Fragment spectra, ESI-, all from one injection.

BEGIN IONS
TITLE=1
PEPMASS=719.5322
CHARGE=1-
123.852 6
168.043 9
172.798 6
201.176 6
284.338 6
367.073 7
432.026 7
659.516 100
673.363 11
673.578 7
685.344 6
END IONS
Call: Level 3: SM 32:1;O2 | C37H75N2O6P | [M+HCOO]-. Retention time: 5.5 min. Energy setting: 35.

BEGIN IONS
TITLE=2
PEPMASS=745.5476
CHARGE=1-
168.042 17 C4H11NO4P-
685.526 100 C38H74N2O6P-
END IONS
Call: [M+HCOO]- of SM 34:2;O2, C39H77N2O6P (rule-based lipid annotation). Sum composition; the individual chains are not resolved. Retention time: 5.6 min. Energy setting: 35.

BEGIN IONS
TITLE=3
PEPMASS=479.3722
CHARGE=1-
108.021 38
165.091 100 C10H13O2-
211.830 4
299.133 3
435.383 29 C28H51O3-
479.373 60 precursor
END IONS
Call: The ion is C29H51O5-. (p = 0.99). Retention time: 5.5 min. Energy setting: 35.

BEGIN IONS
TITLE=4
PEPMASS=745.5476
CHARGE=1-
168.042 16 C4H11NO4P-
685.526 100 C38H74N2O6P-
END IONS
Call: [M+HCOO]- of SM 34:2;O2, C39H77N2O6P. (p = 0.98). Retention time: 5.5 min. Energy setting: 35.

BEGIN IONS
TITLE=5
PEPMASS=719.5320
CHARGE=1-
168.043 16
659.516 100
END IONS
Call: Level 3: SM 32:1;O2 | C37H75N2O6P | [M+HCOO]-. Sum composition; the individual chains are not resolved. Retention time: 5.4 min. Energy setting: 35.

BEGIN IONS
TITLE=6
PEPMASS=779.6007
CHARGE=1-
97.065 3 C6H9O-
123.081 2 C8H11O-
125.096 34 C8H13O-
143.975 2
187.096 17 C9H15O4-
243.123 7 C12H19O5-
243.796 3
244.055 3
255.232 29 C16H31O2-
261.134 9 C12H21O6-
297.223 4 C21H29O-
297.242 22 C18H33O3-
412.395 3
457.538 3
464.072 3
499.363 16 C28H51O7-
541.373 11 C30H53O8-
557.535 4
597.695 4
627.857 3
708.853 3
779.602 100 precursor
END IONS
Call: Likely formula C46H84O9 ([M-H]-, ion C46H83O9-). (p = 0.96). Retention time: 5.3 min. Energy setting: 35.

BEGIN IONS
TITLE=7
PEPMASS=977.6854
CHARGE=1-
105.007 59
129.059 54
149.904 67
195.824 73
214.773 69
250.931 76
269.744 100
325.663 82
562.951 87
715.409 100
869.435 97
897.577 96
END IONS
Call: No confident match or formula. Retention time: 5.5 min. Energy setting: 35.

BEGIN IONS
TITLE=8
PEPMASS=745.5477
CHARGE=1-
168.042 14 C4H11NO4P-
685.526 100 C38H74N2O6P-
END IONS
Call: The ion is C40H78N2O8P-. Class: Sphingolipids. (p = 0.99). Retention time: 5.4 min. Energy setting: 35.

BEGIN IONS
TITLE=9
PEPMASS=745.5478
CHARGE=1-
168.042 13 C4H11NO4P-
685.527 4 C38H74N2O6P-
686.530 8
687.532 100 C39H76O7P-
END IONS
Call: Likely formula C39H77N2O6P ([M+HCOO]-, ion C40H78N2O8P-). Class: Sphingolipids. (p = 0.96). Retention time: 5.4 min. Energy setting: 35.

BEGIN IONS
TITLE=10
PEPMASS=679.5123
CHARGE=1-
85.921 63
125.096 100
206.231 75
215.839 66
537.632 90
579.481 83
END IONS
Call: Unknown. Retention time: 5.6 min. Energy setting: 35.

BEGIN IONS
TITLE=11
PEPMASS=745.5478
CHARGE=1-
168.042 15 C4H11NO4P-
685.526 100 C38H74N2O6P-
699.475 4
END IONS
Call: Level 3: SM 34:2;O2 | C39H77N2O6P | [M+HCOO]-. Retention time: 5.6 min. Energy setting: 35.

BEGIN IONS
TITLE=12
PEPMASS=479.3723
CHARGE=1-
87.112 5
89.004 5
92.007 5
108.021 49
108.025 7
137.097 6 C9H13O-
165.091 100 C10H13O2-
171.047 5
193.772 5
209.081 7 C11H13O4-
215.969 5
290.863 5
330.989 6
366.356 6
406.361 5
435.383 33 C28H51O3-
479.372 68 precursor
END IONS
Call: The ion is C29H51O5-. (p = 0.99). Retention time: 5.6 min. Energy setting: 35.

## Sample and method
Organism or sample type: Homo sapiens
Instrument: Obitrap ID-X Tribrid
Study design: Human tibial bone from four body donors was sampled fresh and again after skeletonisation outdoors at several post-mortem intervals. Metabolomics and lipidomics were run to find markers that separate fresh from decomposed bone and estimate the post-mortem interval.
Sample: method: HILIC, negative ESI, metabolomics; material: tibial bone; clinical group: deceased body donor; decomposition stage: Fresh; time: 2-10 days (fresh, pre-placement)
Dataset: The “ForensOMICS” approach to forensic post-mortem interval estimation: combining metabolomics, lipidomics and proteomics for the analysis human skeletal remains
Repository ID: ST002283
